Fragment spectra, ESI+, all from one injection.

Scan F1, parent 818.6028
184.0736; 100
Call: Level 3: PC O-40:7 | C48H84NO7P | [M+H]+. Sum composition; the individual chains are not resolved.
Assigned peaks: 184.0736 = C5H15NO4P+

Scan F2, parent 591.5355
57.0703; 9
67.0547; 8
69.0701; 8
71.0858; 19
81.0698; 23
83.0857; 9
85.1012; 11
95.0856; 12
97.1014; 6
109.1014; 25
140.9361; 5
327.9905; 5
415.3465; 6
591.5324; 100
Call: Composition C38H71O4+; not identified further. Class: Glycerolipids.
Assigned peaks: 57.0703 = C4H9+ | 67.0547 = C5H7+ | 69.0701 = C5H9+ | 71.0858 = C5H11+ | 81.0698 = C6H9+ | 83.0857 = C6H11+ | 85.1012 = C6H13+ | 95.0856 = C7H11+ | 97.1014 = C7H13+ | 109.1014 = C8H13+ | 591.5324 = C38H71O4+ (precursor)

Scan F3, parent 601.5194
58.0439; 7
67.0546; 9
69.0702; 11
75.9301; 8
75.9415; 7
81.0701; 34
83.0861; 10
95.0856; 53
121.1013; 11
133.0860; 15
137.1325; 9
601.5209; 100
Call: Composition C37H70NaO4+; not identified further. This ion alone may not settle the call.
Assigned peaks: 67.0546 = C5H7+ | 69.0702 = C5H9+ | 81.0701 = C6H9+ | 83.0861 = C6H11+ | 95.0856 = C7H11+ | 121.1013 = C9H13+ | 137.1325 = C10H17+ | 601.5209 = C37H70NaO4+ (precursor)

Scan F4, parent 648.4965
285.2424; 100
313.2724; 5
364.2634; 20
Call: Composition C35H71NO7P+; not identified further. Class: Glycerophospholipids.
Assigned peaks: 285.2424 = C17H33O3+ | 313.2724 = C19H37O3+

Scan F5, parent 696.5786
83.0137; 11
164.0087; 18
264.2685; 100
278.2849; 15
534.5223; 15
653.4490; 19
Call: Composition C41H78NO7+; not identified further.
Assigned peaks: 83.0137 = C4H3O2+ | 264.2685 = C18H34N+ | 278.2849 = C19H36N+ | 534.5223 = C35H68NO2+ loss of C6H10O5

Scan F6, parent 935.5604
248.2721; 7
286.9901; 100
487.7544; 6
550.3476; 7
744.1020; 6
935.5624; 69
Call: No annotation.

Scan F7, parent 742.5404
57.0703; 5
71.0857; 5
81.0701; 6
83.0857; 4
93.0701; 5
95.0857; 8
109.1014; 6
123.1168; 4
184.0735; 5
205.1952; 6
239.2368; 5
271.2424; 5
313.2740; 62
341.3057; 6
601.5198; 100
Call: Level 3: PE 36:3 | C41H76NO8P | [M+H]+.
Assigned peaks: 57.0703 = C4H9+ | 71.0857 = C5H11+ | 81.0701 = C6H9+ | 83.0857 = C6H11+ | 93.0701 = C7H9+ | 95.0857 = C7H11+ | 109.1014 = C8H13+ | 123.1168 = C9H15+ | 205.1952 = C15H25+ | 239.2368 = C16H31O+ | 271.2424 = C20H31+ | 313.2740 = C19H37O3+ | 341.3057 = C21H41O3+ | 601.5198 = C39H69O4+ loss of C2H8NO4P

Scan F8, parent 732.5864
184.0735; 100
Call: Lipid PC O-33:1 (C41H82NO7P, [M+H]+); chains and positions are not fixed.
Assigned peaks: 184.0735 = C5H15NO4P+

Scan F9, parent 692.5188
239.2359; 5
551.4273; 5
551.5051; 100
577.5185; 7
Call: Composition C37H75NO8P+; not identified further. Class: Glycerophospholipids.
Assigned peaks: 239.2359 = C16H31O+ | 551.5051 = C35H67O4+ loss of C2H8NO4P

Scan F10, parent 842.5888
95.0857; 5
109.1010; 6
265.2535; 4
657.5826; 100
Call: PS 40:3, C46H84NO10P, [M+H]+; phosphatidylserine by its class-specific fragments.
Assigned peaks: 95.0857 = C7H11+ | 109.1010 = C8H13+ | 265.2535 = C18H33O+ | 657.5826 = C43H77O4+ loss of C3H8NO6P

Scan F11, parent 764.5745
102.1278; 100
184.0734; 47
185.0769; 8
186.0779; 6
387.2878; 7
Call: Not annotated.

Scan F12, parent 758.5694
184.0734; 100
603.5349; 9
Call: Likely formula C42H80NO8P ([M+H]+, ion C42H81NO8P+).
Assigned peaks: 184.0734 = C5H15NO4P+ | 603.5349 = C39H71O4+ loss of C3H10NO4P

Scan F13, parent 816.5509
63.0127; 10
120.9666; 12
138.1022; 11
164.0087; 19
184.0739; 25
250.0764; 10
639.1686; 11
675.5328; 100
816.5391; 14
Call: Composition C45H80NNaO8P+; not identified further. This ion alone may not settle the call.
Assigned peaks: 164.0087 = C2H8NNaO4P+ | 675.5328 = C43H72NaO4+ loss of C2H8NO4P

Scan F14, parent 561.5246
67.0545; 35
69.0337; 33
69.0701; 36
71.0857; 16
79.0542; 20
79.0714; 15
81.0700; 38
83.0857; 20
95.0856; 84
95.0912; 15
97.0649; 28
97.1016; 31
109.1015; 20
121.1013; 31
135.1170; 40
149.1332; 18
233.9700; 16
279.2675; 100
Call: Tentative composition C37H69O3+.
Assigned peaks: 67.0545 = C5H7+ | 69.0337 = C4H5O+ | 69.0701 = C5H9+ | 71.0857 = C5H11+ | 79.0542 = C6H7+ | 81.0700 = C6H9+ | 83.0857 = C6H11+ | 95.0856 = C7H11+ | 97.0649 = C6H9O+ | 97.1016 = C7H13+ | 109.1015 = C8H13+ | 121.1013 = C9H13+ | 135.1170 = C10H15+ | 149.1332 = C11H17+ | 279.2675 = C19H35O+

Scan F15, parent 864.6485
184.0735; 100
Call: Fragments are those of a phosphatidylcholine. Mass fits PC 42:5, C50H90NO8P, as [M+H]+.
Assigned peaks: 184.0735 = C5H15NO4P+

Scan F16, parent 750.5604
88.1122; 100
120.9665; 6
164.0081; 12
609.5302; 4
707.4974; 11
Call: No annotation.

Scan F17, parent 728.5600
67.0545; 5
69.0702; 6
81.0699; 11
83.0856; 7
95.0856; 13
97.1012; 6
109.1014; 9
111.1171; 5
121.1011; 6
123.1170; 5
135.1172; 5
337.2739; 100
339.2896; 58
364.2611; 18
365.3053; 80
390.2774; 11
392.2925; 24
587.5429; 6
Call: Likely formula C41H78NO7P ([M+H]+, ion C41H79NO7P+).
Assigned peaks: 67.0545 = C5H7+ | 69.0702 = C5H9+ | 81.0699 = C6H9+ | 83.0856 = C6H11+ | 95.0856 = C7H11+ | 97.1012 = C7H13+ | 109.1014 = C8H13+ | 111.1171 = C8H15+ | 121.1011 = C9H13+ | 123.1170 = C9H15+ | 135.1172 = C10H15+ | 337.2739 = C21H37O3+ | 339.2896 = C21H39O3+ | 364.2611 = C18H39NO4P+ | 365.3053 = C23H41O3+ | 392.2925 = C20H43NO4P+ | 587.5429 = C39H71O3+ loss of C2H8NO4P

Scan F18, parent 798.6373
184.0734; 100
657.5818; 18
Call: [M+H]+ of PC O-38:3, C46H88NO7P (rule-based lipid annotation). Only the total of carbons and double bonds is known.
Assigned peaks: 184.0734 = C5H15NO4P+ | 657.5818 = C43H77O4+ loss of C3H12NO3P

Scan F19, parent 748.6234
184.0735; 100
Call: Lipid PC O-34:0 (C42H86NO7P, [M+H]+); chains and positions are not fixed.
Assigned peaks: 184.0735 = C5H15NO4P+

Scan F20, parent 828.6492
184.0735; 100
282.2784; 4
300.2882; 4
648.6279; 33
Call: Composition C47H91NO8P+; not identified further. Class: Glycerophospholipids.
Assigned peaks: 184.0735 = C5H15NO4P+ | 282.2784 = C18H36NO+ | 648.6279 = C42H82NO3+ loss of C5H9O5P

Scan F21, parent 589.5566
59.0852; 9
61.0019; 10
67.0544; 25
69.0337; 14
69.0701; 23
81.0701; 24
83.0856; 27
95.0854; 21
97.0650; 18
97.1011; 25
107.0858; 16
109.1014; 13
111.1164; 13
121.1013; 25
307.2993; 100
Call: Tentative composition C39H73O3+.
Assigned peaks: 59.0852 = C4H11+ | 67.0544 = C5H7+ | 69.0337 = C4H5O+ | 69.0701 = C5H9+ | 81.0701 = C6H9+ | 83.0856 = C6H11+ | 95.0854 = C7H11+ | 97.0650 = C6H9O+ | 97.1011 = C7H13+ | 107.0858 = C8H11+ | 109.1014 = C8H13+ | 111.1164 = C8H15+ | 121.1013 = C9H13+ | 307.2993 = C21H39O+

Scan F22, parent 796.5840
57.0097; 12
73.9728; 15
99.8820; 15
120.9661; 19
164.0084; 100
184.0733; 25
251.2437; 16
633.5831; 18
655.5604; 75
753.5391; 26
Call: Composition C43H84NNaO8P+; not identified further. This ion alone may not settle the call.
Assigned peaks: 164.0084 = C2H8NNaO4P+ | 753.5391 = C41H79NaO8P+ loss of C2H5N

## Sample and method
Source: Homo sapiens
Mass spectrometer: Thermo Q Exactive Orbitrap
Study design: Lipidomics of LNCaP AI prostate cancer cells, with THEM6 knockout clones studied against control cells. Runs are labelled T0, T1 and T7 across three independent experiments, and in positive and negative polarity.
Sample: strain: LNCaP AI; extract: butanol-methanol (1:1); material: LNCaP AI cells; method: positive polarity, reversed-phase C18; chromatography: Reversed phase; Acquity CSH C18 (100 x 2.1mm, 1.7um)
Data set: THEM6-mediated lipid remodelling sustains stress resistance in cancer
